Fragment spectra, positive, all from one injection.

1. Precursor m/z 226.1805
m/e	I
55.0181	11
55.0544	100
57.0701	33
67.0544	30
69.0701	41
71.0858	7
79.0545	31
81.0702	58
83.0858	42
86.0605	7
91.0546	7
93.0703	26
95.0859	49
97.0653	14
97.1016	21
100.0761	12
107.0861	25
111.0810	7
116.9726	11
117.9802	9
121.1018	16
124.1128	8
Composition C13H24NO2+; not identified further. tR 7.5 min.
Peaks:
  m/z 124.1128 C8H14N+ (C5H10O2 lost)
  m/z 121.1018 C9H13+ (C4H11NO2 lost)
  m/z 111.0810 C7H11O+ (C6H13NO lost)
  m/z 107.0861 C8H11+ (C5H13NO2 lost)
  m/z 100.0761 C5H10NO+ (C8H14O lost)
  m/z 97.1016 C7H13+ (C6H11NO2 lost)
  m/z 97.0653 C6H9O+ (C7H15NO lost)
  m/z 95.0859 C7H11+ (C6H13NO2 lost)
  m/z 93.0703 C7H9+ (C6H15NO2 lost)
  m/z 91.0546 C7H7+ (C6H17NO2 lost)
  m/z 86.0605 C4H8NO+ (C9H16O lost)
  m/z 83.0858 C6H11+ (C7H13NO2 lost)
  m/z 81.0702 C6H9+ (C7H15NO2 lost)
  m/z 79.0545 C6H7+ (C7H17NO2 lost)
  m/z 71.0858 C5H11+ (C8H13NO2 lost)
  m/z 69.0701 C5H9+ (C8H15NO2 lost)
  m/z 67.0544 C5H7+ (C8H17NO2 lost)
  m/z 57.0701 C4H9+ (C9H15NO2 lost)
  m/z 55.0544 C4H7+ (C9H17NO2 lost)
  m/z 55.0181 C3H3O+ (C10H21NO lost)

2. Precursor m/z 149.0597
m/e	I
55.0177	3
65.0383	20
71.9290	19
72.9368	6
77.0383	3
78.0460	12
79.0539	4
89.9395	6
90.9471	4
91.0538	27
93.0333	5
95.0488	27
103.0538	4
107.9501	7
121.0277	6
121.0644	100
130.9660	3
Composition C9H9O2+; not identified further. tR 7.9 min.
Peaks:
  m/z 121.0644 C8H9O+ (CO lost)
  m/z 121.0277 C7H5O2+ (C2H4 lost)
  m/z 95.0488 C6H7O+ (C3H2O lost)
  m/z 93.0333 C6H5O+ (C3H4O lost)
  m/z 91.0538 C7H7+ (C2H2O2 lost)
  m/z 78.0460 C6H6+•
  m/z 65.0383 C5H5+ (C4H4O2 lost)

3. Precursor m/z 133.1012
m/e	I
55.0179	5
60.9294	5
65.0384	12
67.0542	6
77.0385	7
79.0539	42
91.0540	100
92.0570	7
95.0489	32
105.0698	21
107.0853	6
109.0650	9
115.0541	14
Composition C10H13+; not identified further. tR 8.0 min.
Peaks:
  m/z 107.0853 C8H11+ (C2H2 lost)
  m/z 105.0698 C8H9+ (C2H4 lost)
  m/z 91.0540 C7H7+ (C3H6 lost)
  m/z 79.0539 C6H7+ (C4H6 lost)
  m/z 77.0385 C6H5+ (C4H8 lost)
  m/z 67.0542 C5H7+ (C5H6 lost)
  m/z 65.0384 C5H5+ (C5H8 lost)

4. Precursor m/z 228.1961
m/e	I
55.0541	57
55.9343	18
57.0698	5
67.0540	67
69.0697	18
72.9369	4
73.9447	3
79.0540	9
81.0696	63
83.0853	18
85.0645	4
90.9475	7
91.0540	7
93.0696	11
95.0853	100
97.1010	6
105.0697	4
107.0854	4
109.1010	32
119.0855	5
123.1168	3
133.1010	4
Composition C13H26NO2+; not identified further. tR 8.4 min.
Peaks:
  m/z 133.1010 C10H13+ (C3H13NO2 lost)
  m/z 119.0855 C9H11+ (C4H15NO2 lost)
  m/z 109.1010 C8H13+ (C5H13NO2 lost)
  m/z 107.0854 C8H11+ (C5H15NO2 lost)
  m/z 105.0697 C8H9+ (C5H17NO2 lost)
  m/z 97.1010 C7H13+ (C6H13NO2 lost)
  m/z 95.0853 C7H11+ (C6H15NO2 lost)
  m/z 93.0696 C7H9+ (C6H17NO2 lost)
  m/z 91.0540 C7H7+ (C6H19NO2 lost)
  m/z 85.0645 C5H9O+ (C8H17NO lost)
  m/z 83.0853 C6H11+ (C7H15NO2 lost)
  m/z 81.0696 C6H9+ (C7H17NO2 lost)
  m/z 79.0540 C6H7+ (C7H19NO2 lost)
  m/z 69.0697 C5H9+ (C8H17NO2 lost)
  m/z 67.0540 C5H7+ (C8H19NO2 lost)
  m/z 57.0698 C4H9+ (C9H17NO2 lost)
  m/z 55.0541 C4H7+ (C9H19NO2 lost)

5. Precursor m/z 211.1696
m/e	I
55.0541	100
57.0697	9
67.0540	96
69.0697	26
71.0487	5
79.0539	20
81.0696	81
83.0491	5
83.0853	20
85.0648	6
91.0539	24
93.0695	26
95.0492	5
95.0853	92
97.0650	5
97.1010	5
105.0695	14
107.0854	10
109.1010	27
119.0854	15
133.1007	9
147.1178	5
Composition C13H23O2+; not identified further. tR 8.4 min.
Peaks:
  m/z 133.1007 C10H13+ (C3H10O2 lost)
  m/z 109.1010 C8H13+ (C5H10O2 lost)
  m/z 107.0854 C8H11+ (C5H12O2 lost)
  m/z 105.0695 C8H9+ (C5H14O2 lost)
  m/z 97.1010 C7H13+ (C6H10O2 lost)
  m/z 97.0650 C6H9O+ (C7H14O lost)
  m/z 95.0853 C7H11+ (C6H12O2 lost)
  m/z 95.0492 C6H7O+ (C7H16O lost)
  m/z 93.0695 C7H9+ (C6H14O2 lost)
  m/z 91.0539 C7H7+ (C6H16O2 lost)
  m/z 85.0648 C5H9O+ (C8H14O lost)
  m/z 83.0853 C6H11+ (C7H12O2 lost)
  m/z 83.0491 C5H7O+ (C8H16O lost)
  m/z 81.0696 C6H9+ (C7H14O2 lost)
  m/z 79.0539 C6H7+ (C7H16O2 lost)
  m/z 71.0487 C4H7O+ (C9H16O lost)
  m/z 69.0697 C5H9+ (C8H14O2 lost)
  m/z 67.0540 C5H7+ (C8H16O2 lost)
  m/z 57.0697 C4H9+ (C9H14O2 lost)
  m/z 55.0541 C4H7+ (C9H16O2 lost)

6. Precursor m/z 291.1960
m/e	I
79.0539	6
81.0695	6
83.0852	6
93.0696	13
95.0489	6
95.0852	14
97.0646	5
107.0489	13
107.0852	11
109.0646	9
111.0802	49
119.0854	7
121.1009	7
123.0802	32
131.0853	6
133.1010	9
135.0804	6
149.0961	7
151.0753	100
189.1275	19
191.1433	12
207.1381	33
Composition C18H27O3+; not identified further. tR 8.6 min.
Peaks:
  m/z 207.1381 C13H19O2+ (C5H8O lost)
  m/z 191.1433 C13H19O+ (C5H8O2 lost)
  m/z 189.1275 C13H17O+ (C5H10O2 lost)
  m/z 151.0753 C9H11O2+ (C9H16O lost)
  m/z 149.0961 C10H13O+ (C8H14O2 lost)
  m/z 135.0804 C9H11O+ (C9H16O2 lost)
  m/z 133.1010 C10H13+ (C8H14O3 lost)
  m/z 131.0853 C10H11+ (C8H16O3 lost)
  m/z 123.0802 C8H11O+ (C10H16O2 lost)
  m/z 121.1009 C9H13+ (C9H14O3 lost)
  m/z 119.0854 C9H11+ (C9H16O3 lost)
  m/z 111.0802 C7H11O+ (C11H16O2 lost)
  m/z 109.0646 C7H9O+ (C11H18O2 lost)
  m/z 107.0852 C8H11+ (C10H16O3 lost)
  m/z 107.0489 C7H7O+ (C11H20O2 lost)
  m/z 97.0646 C6H9O+ (C12H18O2 lost)
  m/z 95.0852 C7H11+ (C11H16O3 lost)
  m/z 95.0489 C6H7O+ (C12H20O2 lost)
  m/z 93.0696 C7H9+ (C11H18O3 lost)
  m/z 83.0852 C6H11+
  m/z 81.0695 C6H9+
  m/z 79.0539 C6H7+

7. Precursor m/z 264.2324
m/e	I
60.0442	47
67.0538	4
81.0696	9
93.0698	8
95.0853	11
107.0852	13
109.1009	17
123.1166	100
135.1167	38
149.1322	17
Composition C17H30NO+; not identified further. Likely class: Prenol lipids. tR 8.7 min.
Peaks:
  m/z 149.1322 C11H17+ (C6H13NO lost)
  m/z 135.1167 C10H15+ (C7H15NO lost)
  m/z 123.1166 C9H15+ (C8H15NO lost)
  m/z 109.1009 C8H13+ (C9H17NO lost)
  m/z 107.0852 C8H11+ (C9H19NO lost)
  m/z 95.0853 C7H11+ (C10H19NO lost)
  m/z 93.0698 C7H9+ (C10H21NO lost)
  m/z 81.0696 C6H9+ (C11H21NO lost)
  m/z 67.0538 C5H7+ (C12H23NO lost)
  m/z 60.0442 C2H6NO+

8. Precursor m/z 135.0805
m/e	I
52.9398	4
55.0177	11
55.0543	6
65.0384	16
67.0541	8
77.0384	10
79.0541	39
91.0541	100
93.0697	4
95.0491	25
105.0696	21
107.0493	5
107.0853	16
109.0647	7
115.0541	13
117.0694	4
Composition C9H11O+; not identified further. tR 9.4 min.
Peaks:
  m/z 117.0694 C9H9+ (H2O lost)
  m/z 109.0647 C7H9O+ (C2H2 lost)
  m/z 107.0853 C8H11+ (CO lost)
  m/z 107.0493 C7H7O+ (C2H4 lost)
  m/z 105.0696 C8H9+ (CH2O lost)
  m/z 95.0491 C6H7O+ (C3H4 lost)
  m/z 93.0697 C7H9+ (C2H2O lost)
  m/z 91.0541 C7H7+ (C2H4O lost)
  m/z 79.0541 C6H7+ (C3H4O lost)
  m/z 77.0384 C6H5+ (C3H6O lost)
  m/z 67.0541 C5H7+ (C4H4O lost)
  m/z 65.0384 C5H5+ (C4H6O lost)
  m/z 55.0543 C4H7+ (C5H4O lost)
  m/z 55.0177 C3H3O+ (C6H8 lost)

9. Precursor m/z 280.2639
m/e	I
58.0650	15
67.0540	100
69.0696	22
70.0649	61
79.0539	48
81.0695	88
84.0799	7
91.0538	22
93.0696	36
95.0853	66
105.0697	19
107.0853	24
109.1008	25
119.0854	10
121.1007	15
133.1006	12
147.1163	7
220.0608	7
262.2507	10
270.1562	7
Composition C18H34NO+; not identified further. tR 9.5 min.
Peaks:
  m/z 147.1163 C11H15+ (C7H19NO lost)
  m/z 133.1006 C10H13+ (C8H21NO lost)
  m/z 121.1007 C9H13+ (C9H21NO lost)
  m/z 119.0854 C9H11+ (C9H23NO lost)
  m/z 109.1008 C8H13+ (C10H21NO lost)
  m/z 107.0853 C8H11+ (C10H23NO lost)
  m/z 105.0697 C8H9+ (C10H25NO lost)
  m/z 95.0853 C7H11+ (C11H23NO lost)
  m/z 93.0696 C7H9+ (C11H25NO lost)
  m/z 91.0538 C7H7+ (C11H27NO lost)
  m/z 84.0799 C5H10N+ (C13H24O lost)
  m/z 81.0695 C6H9+ (C12H25NO lost)
  m/z 79.0539 C6H7+
  m/z 70.0649 C4H8N+
  m/z 69.0696 C5H9+
  m/z 67.0540 C5H7+
  m/z 58.0650 C3H8N+

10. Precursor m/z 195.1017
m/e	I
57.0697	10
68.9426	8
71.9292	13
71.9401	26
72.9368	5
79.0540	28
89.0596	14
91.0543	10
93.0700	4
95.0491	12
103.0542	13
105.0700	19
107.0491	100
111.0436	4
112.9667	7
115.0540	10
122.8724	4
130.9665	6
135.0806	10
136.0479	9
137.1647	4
Ion C11H15O3+, likely [M+H]+ of C11H14O3; structure open. tR 9.6 min.
Peaks:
  m/z 135.0806 C9H11O+ (C2H4O2 lost)
  m/z 115.0540 C9H7+ (C2H8O3 lost)
  m/z 107.0491 C7H7O+ (C4H8O2 lost)
  m/z 105.0700 C8H9+ (C3H6O3 lost)
  m/z 103.0542 C8H7+ (C3H8O3 lost)
  m/z 95.0491 C6H7O+ (C5H8O2 lost)
  m/z 93.0700 C7H9+ (C4H6O3 lost)
  m/z 91.0543 C7H7+ (C4H8O3 lost)
  m/z 79.0540 C6H7+ (C5H8O3 lost)
  m/z 57.0697 C4H9+ (C7H6O3 lost)

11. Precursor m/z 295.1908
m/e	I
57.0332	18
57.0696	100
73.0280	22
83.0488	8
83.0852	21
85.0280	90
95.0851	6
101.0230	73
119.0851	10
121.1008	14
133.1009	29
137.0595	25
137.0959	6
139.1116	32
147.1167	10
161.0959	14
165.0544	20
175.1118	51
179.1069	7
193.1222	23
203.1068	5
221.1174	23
Composition C17H27O4+; not identified further. tR 10.2 min.
Peaks:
  m/z 221.1174 C13H17O3+ (C4H10O lost)
  m/z 193.1222 C12H17O2+ (C5H10O2 lost)
  m/z 179.1069 C11H15O2+ (C6H12O2 lost)
  m/z 175.1118 C12H15O+ (C5H12O3 lost)
  m/z 165.0544 C9H9O3+ (C8H18O lost)
  m/z 161.0959 C11H13O+ (C6H14O3 lost)
  m/z 147.1167 C11H15+ (C6H12O4 lost)
  m/z 139.1116 C9H15O+ (C8H12O3 lost)
  m/z 137.0959 C9H13O+ (C8H14O3 lost)
  m/z 137.0595 C8H9O2+ (C9H18O2 lost)
  m/z 133.1009 C10H13+ (C7H14O4 lost)
  m/z 121.1008 C9H13+ (C8H14O4 lost)
  m/z 119.0851 C9H11+ (C8H16O4 lost)
  m/z 101.0230 C4H5O3+ (C13H22O lost)
  m/z 95.0851 C7H11+
  m/z 85.0280 C4H5O2+
  m/z 83.0852 C6H11+
  m/z 83.0488 C5H7O+
  m/z 73.0280 C3H5O2+
  m/z 57.0696 C4H9+
  m/z 57.0332 C3H5O+

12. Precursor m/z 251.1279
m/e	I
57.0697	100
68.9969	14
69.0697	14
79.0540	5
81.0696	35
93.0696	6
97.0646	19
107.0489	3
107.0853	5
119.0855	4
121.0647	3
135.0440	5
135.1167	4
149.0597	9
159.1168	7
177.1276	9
Ion C14H19O4+, likely [M+H]+ of C14H18O4; structure open. tR 10.3 min.
Possible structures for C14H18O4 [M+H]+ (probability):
  3,6-ditert-butylfuro[3,2-b]furan-2,5-dione, CC(C)(C)C1=C2OC(=O)C(C(C)(C)C)=C2OC1=O: 0.10
  1,4-ditert-butylfuro[3,4-c]furan-3,6-dione, CC(C)(C)C1=C2C(=O)OC(C(C)(C)C)=C2C(=O)O1: 0.07
  C=CC1(C)COC(=O)C12OC(C(C)CC)=CC2=O: 0.06
  not listed: 0.77
Peaks:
  m/z 177.1276 C12H17O+ (C2H2O3 lost)
  m/z 159.1168 C12H15+ (C2H4O4 lost)
  m/z 149.0597 C9H9O2+ (C5H10O2 lost)
  m/z 135.0440 C8H7O2+ (C6H12O2 lost)
  m/z 119.0855 C9H11+ (C5H8O4 lost)
  m/z 107.0853 C8H11+ (C6H8O4 lost)
  m/z 97.0646 C6H9O+ (C8H10O3 lost)
  m/z 93.0696 C7H9+ (C7H10O4 lost)
  m/z 81.0696 C6H9+ (C8H10O4 lost)
  m/z 79.0540 C6H7+ (C8H12O4 lost)
  m/z 69.0697 C5H9+ (C9H10O4 lost)
  m/z 68.9969 C3HO2+ (C11H18O2 lost)
  m/z 57.0697 C4H9+ (C10H10O4 lost)

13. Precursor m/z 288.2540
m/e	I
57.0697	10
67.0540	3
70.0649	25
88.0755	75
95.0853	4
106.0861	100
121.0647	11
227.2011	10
Level 2: Lauryl diethanolamide | C16H33NO3 | [M+H]+ | CCCCCCCCCCCC(=O)N(CCO)CCO Chain isomers are possible. tR 10.5 min.
Peaks:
  m/z 227.2011 C14H27O2+ (C2H7NO lost)
  m/z 106.0861 C4H12NO2+ (C12H22O lost)
  m/z 95.0853 C7H11+ (C9H23NO3 lost)
  m/z 88.0755 C4H10NO+
  m/z 70.0649 C4H8N+
  m/z 67.0540 C5H7+
  m/z 57.0697 C4H9+

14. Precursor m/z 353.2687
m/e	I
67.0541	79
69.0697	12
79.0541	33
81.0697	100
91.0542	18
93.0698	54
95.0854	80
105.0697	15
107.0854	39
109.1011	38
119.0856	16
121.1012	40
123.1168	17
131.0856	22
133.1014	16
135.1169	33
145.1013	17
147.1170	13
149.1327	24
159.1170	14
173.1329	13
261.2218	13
Lipid MG 18:3 (C21H36O4, [M+H]+); chains and positions are not fixed. tR 10.6 min.
Peaks:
  m/z 261.2218 C18H29O+ (C3H8O3 lost)
  m/z 173.1329 C13H17+ (C8H20O4 lost)
  m/z 159.1170 C12H15+ (C9H22O4 lost)
  m/z 149.1327 C11H17+
  m/z 147.1170 C11H15+
  m/z 145.1013 C11H13+
  m/z 135.1169 C10H15+
  m/z 133.1014 C10H13+
  m/z 131.0856 C10H11+
  m/z 123.1168 C9H15+
  m/z 121.1012 C9H13+
  m/z 119.0856 C9H11+
  m/z 109.1011 C8H13+
  m/z 107.0854 C8H11+
  m/z 105.0697 C8H9+
  m/z 95.0854 C7H11+
  m/z 93.0698 C7H9+
  m/z 91.0542 C7H7+
  m/z 81.0697 C6H9+
  m/z 79.0541 C6H7+
  m/z 69.0697 C5H9+
  m/z 67.0541 C5H7+

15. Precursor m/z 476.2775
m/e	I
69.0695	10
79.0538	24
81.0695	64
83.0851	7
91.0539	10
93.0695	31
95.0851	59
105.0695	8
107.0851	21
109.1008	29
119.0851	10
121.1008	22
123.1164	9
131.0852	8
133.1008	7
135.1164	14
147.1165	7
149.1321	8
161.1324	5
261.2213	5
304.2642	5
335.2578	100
Lipid: LPE 18:3 (C23H42NO7P, [M+H]+). The chain is known only by its carbons and double bonds. tR 10.7 min.
Peaks:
  m/z 335.2578 C21H35O3+ (C2H8NO4P lost)
  m/z 304.2642 C20H34NO+ (C3H9O6P lost)
  m/z 261.2213 C18H29O+
  m/z 161.1324 C12H17+
  m/z 149.1321 C11H17+
  m/z 147.1165 C11H15+
  m/z 135.1164 C10H15+
  m/z 133.1008 C10H13+
  m/z 131.0852 C10H11+
  m/z 123.1164 C9H15+
  m/z 121.1008 C9H13+
  m/z 119.0851 C9H11+
  m/z 109.1008 C8H13+
  m/z 107.0851 C8H11+
  m/z 105.0695 C8H9+
  m/z 95.0851 C7H11+
  m/z 93.0695 C7H9+
  m/z 91.0539 C7H7+
  m/z 83.0851 C6H11+
  m/z 81.0695 C6H9+
  m/z 79.0538 C6H7+
  m/z 69.0695 C5H9+

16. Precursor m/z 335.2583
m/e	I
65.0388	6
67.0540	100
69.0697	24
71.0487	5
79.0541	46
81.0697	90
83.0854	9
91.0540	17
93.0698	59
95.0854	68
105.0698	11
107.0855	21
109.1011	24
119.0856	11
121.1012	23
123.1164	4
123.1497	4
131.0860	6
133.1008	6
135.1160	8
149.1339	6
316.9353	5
Composition C21H35O3+; not identified further. tR 10.7 min.
Peaks:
  m/z 135.1160 C10H15+
  m/z 133.1008 C10H13+
  m/z 131.0860 C10H11+
  m/z 123.1164 C9H15+
  m/z 121.1012 C9H13+
  m/z 119.0856 C9H11+
  m/z 109.1011 C8H13+
  m/z 107.0855 C8H11+
  m/z 105.0698 C8H9+
  m/z 95.0854 C7H11+
  m/z 93.0698 C7H9+
  m/z 91.0540 C7H7+
  m/z 83.0854 C6H11+
  m/z 81.0697 C6H9+
  m/z 79.0541 C6H7+
  m/z 71.0487 C4H7O+
  m/z 69.0697 C5H9+
  m/z 67.0540 C5H7+
  m/z 65.0388 C5H5+

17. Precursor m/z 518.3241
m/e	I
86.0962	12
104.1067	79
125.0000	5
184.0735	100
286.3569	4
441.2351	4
Level 3: LPC 18:3 | C26H48NO7P | [M+H]+. Double-bond position and branching are not determined. tR 11.0 min.
Peaks:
  m/z 184.0735 C5H15NO4P+
  m/z 125.0000 C2H6O4P+
  m/z 104.1067 C5H14NO+
  m/z 86.0962 C5H12N+

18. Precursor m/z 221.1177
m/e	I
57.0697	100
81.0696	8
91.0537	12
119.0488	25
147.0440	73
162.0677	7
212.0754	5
Composition C13H17O3+; not identified further. tR 11.0 min.
Peaks:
  m/z 147.0440 C9H7O2+ (C4H10O lost)
  m/z 119.0488 C8H7O+ (C5H10O2 lost)
  m/z 91.0537 C7H7+ (C6H10O3 lost)
  m/z 81.0696 C6H9+ (C7H8O3 lost)
  m/z 57.0697 C4H9+ (C9H8O3 lost)

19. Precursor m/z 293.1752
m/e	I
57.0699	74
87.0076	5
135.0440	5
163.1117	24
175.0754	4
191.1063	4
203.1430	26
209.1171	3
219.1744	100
Ion C17H25O4+, likely [M+H]+ of C17H24O4; structure open. tR 11.1 min.
Possible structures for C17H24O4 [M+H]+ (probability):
  3-(3,5-ditert-butyl-4-hydroxyphenyl)-2-oxopropanoic acid, CC(C)(C)c1cc(CC(=O)C(=O)O)cc(C(C)(C)C)c1O: 0.48
  not listed: 0.52
Peaks:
  m/z 219.1744 C15H23O+ (C2H2O3 lost)
  m/z 203.1430 C14H19O+ (C3H6O3 lost)
  m/z 191.1063 C12H15O2+ (C5H10O2 lost)
  m/z 163.1117 C11H15O+ (C6H10O3 lost)
  m/z 135.0440 C8H7O2+ (C9H18O2 lost)
  m/z 87.0076 C3H3O3+
  m/z 57.0699 C4H9+

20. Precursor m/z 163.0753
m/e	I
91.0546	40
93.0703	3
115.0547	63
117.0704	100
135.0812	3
Ion C10H11O2+, likely [M+H]+ of C10H10O2; structure open. tR 11.2 min.
Peaks:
  m/z 117.0704 C9H9+ (CH2O2 lost)
  m/z 115.0547 C9H7+ (CH4O2 lost)
  m/z 91.0546 C7H7+ (C3H4O2 lost)

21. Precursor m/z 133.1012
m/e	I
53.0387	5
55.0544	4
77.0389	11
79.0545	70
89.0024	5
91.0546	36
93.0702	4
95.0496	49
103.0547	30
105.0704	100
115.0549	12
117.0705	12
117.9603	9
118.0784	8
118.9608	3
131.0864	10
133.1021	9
Composition C10H13+; not identified further. Likely class: Benzene and substituted derivatives. tR 11.2 min.
Peaks:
  m/z 133.1021 C10H13+ precursor
  m/z 117.0705 C9H9+ (CH4 lost)
  m/z 105.0704 C8H9+ (C2H4 lost)
  m/z 103.0547 C8H7+ (C2H6 lost)
  m/z 91.0546 C7H7+ (C3H6 lost)
  m/z 79.0545 C6H7+ (C4H6 lost)
  m/z 77.0389 C6H5+ (C4H8 lost)
  m/z 55.0544 C4H7+ (C6H6 lost)
  m/z 53.0387 C4H5+ (C6H8 lost)

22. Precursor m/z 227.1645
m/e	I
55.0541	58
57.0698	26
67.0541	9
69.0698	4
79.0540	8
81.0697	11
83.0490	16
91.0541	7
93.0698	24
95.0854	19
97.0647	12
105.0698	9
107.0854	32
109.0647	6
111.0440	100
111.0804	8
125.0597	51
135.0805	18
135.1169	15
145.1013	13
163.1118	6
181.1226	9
Ion C13H23O3+, likely [M+H]+ of C13H22O3; structure open. tR 11.4 min.
Peaks:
  m/z 181.1226 C11H17O2+ (C2H6O lost)
  m/z 163.1118 C11H15O+ (C2H8O2 lost)
  m/z 145.1013 C11H13+ (C2H10O3 lost)
  m/z 135.1169 C10H15+ (C3H8O3 lost)
  m/z 125.0597 C7H9O2+ (C6H14O lost)
  m/z 111.0804 C7H11O+ (C6H12O2 lost)
  m/z 111.0440 C6H7O2+ (C7H16O lost)
  m/z 109.0647 C7H9O+ (C6H14O2 lost)
  m/z 107.0854 C8H11+ (C5H12O3 lost)
  m/z 105.0698 C8H9+ (C5H14O3 lost)
  m/z 97.0647 C6H9O+ (C7H14O2 lost)
  m/z 95.0854 C7H11+ (C6H12O3 lost)
  m/z 93.0698 C7H9+ (C6H14O3 lost)
  m/z 91.0541 C7H7+ (C6H16O3 lost)
  m/z 83.0490 C5H7O+ (C8H16O2 lost)
  m/z 81.0697 C6H9+ (C7H14O3 lost)
  m/z 79.0540 C6H7+ (C7H16O3 lost)
  m/z 69.0698 C5H9+ (C8H14O3 lost)
  m/z 67.0541 C5H7+ (C8H16O3 lost)
  m/z 57.0698 C4H9+ (C9H14O3 lost)
  m/z 55.0541 C4H7+ (C9H16O3 lost)

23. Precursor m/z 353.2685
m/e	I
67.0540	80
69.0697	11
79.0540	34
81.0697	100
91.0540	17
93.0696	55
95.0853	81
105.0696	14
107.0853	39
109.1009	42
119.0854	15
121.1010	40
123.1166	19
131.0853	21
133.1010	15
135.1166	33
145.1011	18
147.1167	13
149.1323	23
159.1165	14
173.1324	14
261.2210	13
Lipid MG 18:3 (C21H36O4, [M+H]+); chains and positions are not fixed. tR 11.6 min.
Peaks:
  m/z 261.2210 C18H29O+ (C3H8O3 lost)
  m/z 173.1324 C13H17+ (C8H20O4 lost)
  m/z 159.1165 C12H15+ (C9H22O4 lost)
  m/z 149.1323 C11H17+
  m/z 147.1167 C11H15+
  m/z 145.1011 C11H13+
  m/z 135.1166 C10H15+
  m/z 133.1010 C10H13+
  m/z 131.0853 C10H11+
  m/z 123.1166 C9H15+
  m/z 121.1010 C9H13+
  m/z 119.0854 C9H11+
  m/z 109.1009 C8H13+
  m/z 107.0853 C8H11+
  m/z 105.0696 C8H9+
  m/z 95.0853 C7H11+
  m/z 93.0696 C7H9+
  m/z 91.0540 C7H7+
  m/z 81.0697 C6H9+
  m/z 79.0540 C6H7+
  m/z 69.0697 C5H9+
  m/z 67.0540 C5H7+

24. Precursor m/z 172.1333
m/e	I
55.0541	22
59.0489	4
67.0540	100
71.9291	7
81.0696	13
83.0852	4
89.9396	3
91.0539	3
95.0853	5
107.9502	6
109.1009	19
Composition C9H18NO2+; not identified further. tR 11.6 min.
Peaks:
  m/z 109.1009 C8H13+ (CH5NO2 lost)
  m/z 95.0853 C7H11+ (C2H7NO2 lost)
  m/z 81.0696 C6H9+ (C3H9NO2 lost)
  m/z 67.0540 C5H7+ (C4H11NO2 lost)
  m/z 55.0541 C4H7+ (C5H11NO2 lost)

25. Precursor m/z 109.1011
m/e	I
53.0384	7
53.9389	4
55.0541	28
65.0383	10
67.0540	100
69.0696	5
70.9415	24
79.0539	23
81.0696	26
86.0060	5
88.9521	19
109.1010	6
Composition C8H13+; not identified further. tR 11.6 min.
Peaks:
  m/z 109.1010 C8H13+ precursor
  m/z 81.0696 C6H9+ (C2H4 lost)
  m/z 79.0539 C6H7+ (C2H6 lost)
  m/z 69.0696 C5H9+ (C3H4 lost)
  m/z 67.0540 C5H7+ (C3H6 lost)
  m/z 65.0383 C5H5+ (C3H8 lost)
  m/z 55.0541 C4H7+ (C4H6 lost)
  m/z 53.0384 C4H5+ (C4H8 lost)

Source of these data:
Organism or sample type: Piper
MS platform: Orbitrap ID-X
Preparation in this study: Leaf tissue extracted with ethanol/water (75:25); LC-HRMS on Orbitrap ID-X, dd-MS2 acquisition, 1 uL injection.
Material: leaf
Extract: ethanol/water 75:25
Method: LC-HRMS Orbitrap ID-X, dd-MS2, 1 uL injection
Dataset: Piper Plants LC-HRMS Screening
